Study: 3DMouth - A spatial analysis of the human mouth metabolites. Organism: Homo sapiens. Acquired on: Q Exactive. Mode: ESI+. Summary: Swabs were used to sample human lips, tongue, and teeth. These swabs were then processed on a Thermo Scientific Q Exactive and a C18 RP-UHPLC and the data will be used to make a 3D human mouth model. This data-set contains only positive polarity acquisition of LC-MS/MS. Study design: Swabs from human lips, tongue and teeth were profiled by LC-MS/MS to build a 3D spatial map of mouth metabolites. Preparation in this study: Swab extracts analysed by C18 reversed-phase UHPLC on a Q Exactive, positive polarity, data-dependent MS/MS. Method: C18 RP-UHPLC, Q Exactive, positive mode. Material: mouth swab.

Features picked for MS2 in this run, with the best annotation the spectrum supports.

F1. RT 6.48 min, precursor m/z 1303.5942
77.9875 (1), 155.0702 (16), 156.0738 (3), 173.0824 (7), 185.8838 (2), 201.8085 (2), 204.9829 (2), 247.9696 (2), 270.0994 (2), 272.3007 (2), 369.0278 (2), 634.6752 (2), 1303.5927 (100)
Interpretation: Unknown.

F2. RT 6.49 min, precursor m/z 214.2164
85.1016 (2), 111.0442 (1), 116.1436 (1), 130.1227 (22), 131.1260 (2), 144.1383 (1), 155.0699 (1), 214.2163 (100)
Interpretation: C13H28NO+; most likely C13H27NO as [M+H]+. No structure assigned. Estimated probability 1.00.
Peak assignments: 85.1016 = C6H13+ | 130.1227 = C7H16NO+ (loss of C6H12) | 214.2163 = precursor

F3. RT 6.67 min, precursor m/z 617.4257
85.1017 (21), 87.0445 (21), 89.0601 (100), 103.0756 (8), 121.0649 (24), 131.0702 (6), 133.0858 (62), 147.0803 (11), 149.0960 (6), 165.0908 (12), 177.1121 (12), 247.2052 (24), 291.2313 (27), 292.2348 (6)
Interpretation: Nonoxynol-9, CCCCCCCCCc1ccc(OCCOCCOCCOCCOCCOCCOCCOCCOCCO)cc1 or a close isomer (C33H60O10, [M+H]+). Estimated probability 0.90.
Peak assignments: 85.1017 = C6H13+ | 87.0445 = C4H7O2+ | 89.0601 = C4H9O2+ | 103.0756 = C5H11O2+ | 121.0649 = C8H9O+ | 131.0702 = C6H11O3+ | 147.0803 = C10H11O+ | 149.0960 = C10H13O+ | 165.0908 = C10H13O2+ | 177.1121 = C8H17O4+ | 247.2052 = C17H27O+ | 291.2313 = C19H31O2+
Ranked candidates for C33H60O10 [M+H]+: Nonoxynol-9, CCCCCCCCCc1ccc(OCCOCCOCCOCCOCCOCCOCCOCCOCCO)cc1: 0.38 | CCC(C)CC(C)(CC)c1ccc(OCCOCCOCCOCCOCCOCCOCCOCCOCCO)cc1: 0.13 | CCC(C)CCC(CC)c1ccc(OCCOCCOCCOCCOCCOCCOCCOCCOCCO)cc1: 0.09 | CCCCCCC(C)(C)c1ccc(OCCOCCOCCOCCOCCOCCOCCOCCOCCO)cc1: 0.06 | none of these: 0.34

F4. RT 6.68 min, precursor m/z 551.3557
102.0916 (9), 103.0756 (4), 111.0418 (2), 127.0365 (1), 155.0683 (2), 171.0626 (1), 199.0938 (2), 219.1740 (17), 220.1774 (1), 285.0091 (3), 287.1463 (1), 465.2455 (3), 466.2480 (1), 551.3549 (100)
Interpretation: C29H52NaO8+; most likely C29H52O8 as [M+Na]+. No structure assigned. Likely class: Benzene and substituted derivatives. Estimated probability 0.96.
Peak assignments: 103.0756 = C5H11O2+ | 111.0418 = C4H8NaO2+ | 127.0365 = C4H8NaO3+ | 171.0626 = C6H12NaO4+ | 199.0938 = C8H16NaO4+ | 465.2455 = C23H38NaO8+ (loss of C6H14) | 551.3549 = precursor
Ranked candidates for C29H52O8 [M+Na]+: COCCOCCOCCOCCOCCOCCOCCOc1ccc(C(C)(C)CC(C)(C)C)cc1 (in silico): 0.11 | none of these: 0.89

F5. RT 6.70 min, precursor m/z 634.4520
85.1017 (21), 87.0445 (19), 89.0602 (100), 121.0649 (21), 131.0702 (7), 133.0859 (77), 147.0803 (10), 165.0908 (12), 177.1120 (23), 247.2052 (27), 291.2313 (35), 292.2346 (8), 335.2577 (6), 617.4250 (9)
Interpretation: [M+NH4]+, C33H60O10, CCCCCCCCCc1ccc(OCCOCCOCCOCCOCCOCCOCCOCCOCCO)cc1, Nonoxynol-9 [level 2].
Peak assignments: 85.1017 = C6H13+ (*CCCCCC) | 87.0445 = C4H7O2+ | 89.0602 = C4H9O2+ (*CCOCCO) | 121.0649 = C8H9O+ | 131.0702 = C6H11O3+ | 147.0803 = C10H11O+ | 165.0908 = C10H13O2+ | 177.1120 = C8H17O4+ (*CCOCCOCCOCCO) | 247.2052 = C17H27O+ (*CCOc1ccc(CCCCCCCCC)cc1) | 291.2313 = C19H31O2+ (*CCOCCOc1ccc(CCCCCCCCC)cc1) | 335.2577 = C21H35O3+ (*CCOCCOCCOc1ccc(CCCCCCCCC)cc1) | 617.4250 = C33H61O10+ (loss of NH3)

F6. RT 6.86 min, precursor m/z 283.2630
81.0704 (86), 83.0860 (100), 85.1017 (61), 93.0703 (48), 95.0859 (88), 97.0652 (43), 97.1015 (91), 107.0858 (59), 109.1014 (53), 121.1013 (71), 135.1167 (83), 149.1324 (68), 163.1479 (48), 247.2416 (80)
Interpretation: Composition C18H35O2+; not identified further. Estimated probability 1.00.
Peak assignments: 81.0704 = C6H9+ | 83.0860 = C6H11+ | 85.1017 = C6H13+ | 93.0703 = C7H9+ | 95.0859 = C7H11+ | 97.0652 = C6H9O+ | 97.1015 = C7H13+ | 107.0858 = C8H11+ | 109.1014 = C8H13+ | 121.1013 = C9H13+ | 135.1167 = C10H15+ | 149.1324 = C11H17+ | 247.2416 = C18H31+ (loss of 2 H2O)

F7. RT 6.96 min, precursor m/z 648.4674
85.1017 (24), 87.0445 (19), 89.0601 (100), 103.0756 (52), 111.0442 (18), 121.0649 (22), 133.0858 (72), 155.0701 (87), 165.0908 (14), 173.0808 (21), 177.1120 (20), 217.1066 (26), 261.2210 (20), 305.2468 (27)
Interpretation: C34H66NO10+; most likely C34H62O10 as [M+NH4]+. No structure assigned. Estimated probability 0.99.
Peak assignments: 85.1017 = C6H13+ | 87.0445 = C4H7O2+ | 103.0756 = C5H11O2+ | 111.0442 = C6H7O2+ | 121.0649 = C8H9O+ | 165.0908 = C10H13O2+ | 173.0808 = C8H13O4+ | 217.1066 = C10H17O5+ | 261.2210 = C18H29O+ | 305.2468 = C20H33O2+

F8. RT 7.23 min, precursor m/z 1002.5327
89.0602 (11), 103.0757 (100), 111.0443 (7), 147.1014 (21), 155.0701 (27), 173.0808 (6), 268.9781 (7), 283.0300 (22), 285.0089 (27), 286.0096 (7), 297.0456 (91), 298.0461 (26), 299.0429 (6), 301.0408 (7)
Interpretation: Unknown.

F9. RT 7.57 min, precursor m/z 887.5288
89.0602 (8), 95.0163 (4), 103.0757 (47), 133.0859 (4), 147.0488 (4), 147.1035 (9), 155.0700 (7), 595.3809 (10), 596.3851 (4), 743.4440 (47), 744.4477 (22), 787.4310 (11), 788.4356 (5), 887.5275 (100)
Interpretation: No annotation.

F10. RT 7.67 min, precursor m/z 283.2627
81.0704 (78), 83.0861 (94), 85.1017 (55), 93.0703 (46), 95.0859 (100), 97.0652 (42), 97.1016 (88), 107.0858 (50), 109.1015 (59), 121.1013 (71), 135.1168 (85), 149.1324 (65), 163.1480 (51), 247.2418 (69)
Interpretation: Composition C18H35O2+; not identified further. Estimated probability 1.00.
Peak assignments: 81.0704 = C6H9+ | 83.0861 = C6H11+ | 85.1017 = C6H13+ | 93.0703 = C7H9+ | 95.0859 = C7H11+ | 97.0652 = C6H9O+ | 97.1016 = C7H13+ | 107.0858 = C8H11+ | 109.1015 = C8H13+ | 121.1013 = C9H13+ | 135.1168 = C10H15+ | 149.1324 = C11H17+ | 247.2418 = C18H31+ (loss of 2 H2O)

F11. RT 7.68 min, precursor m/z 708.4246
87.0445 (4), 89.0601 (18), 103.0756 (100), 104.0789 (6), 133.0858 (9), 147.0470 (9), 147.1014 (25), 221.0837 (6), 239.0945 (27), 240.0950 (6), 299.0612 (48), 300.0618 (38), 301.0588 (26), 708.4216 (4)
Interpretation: No confident match or formula.

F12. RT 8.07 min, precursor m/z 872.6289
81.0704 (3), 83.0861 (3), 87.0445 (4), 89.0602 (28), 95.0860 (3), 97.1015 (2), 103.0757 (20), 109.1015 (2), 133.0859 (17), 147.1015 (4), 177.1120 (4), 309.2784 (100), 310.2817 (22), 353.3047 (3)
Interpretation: C44H90NO15+; most likely C44H86O15 as [M+NH4]+. No structure assigned. Estimated probability 0.90.
Peak assignments: 87.0445 = C4H7O2+ | 89.0602 = C4H9O2+ | 103.0757 = C5H11O2+ | 309.2784 = C20H37O2+
Ranked candidates for C44H86O15 [M+NH4]+: CCCCCCCCC=CCCCCCCCC(=O)OCCOCCOCCOCCOCCOCCOCCOCCOCCOCCOCCOCCOCCO (in silico): 0.20 | none of these: 0.80
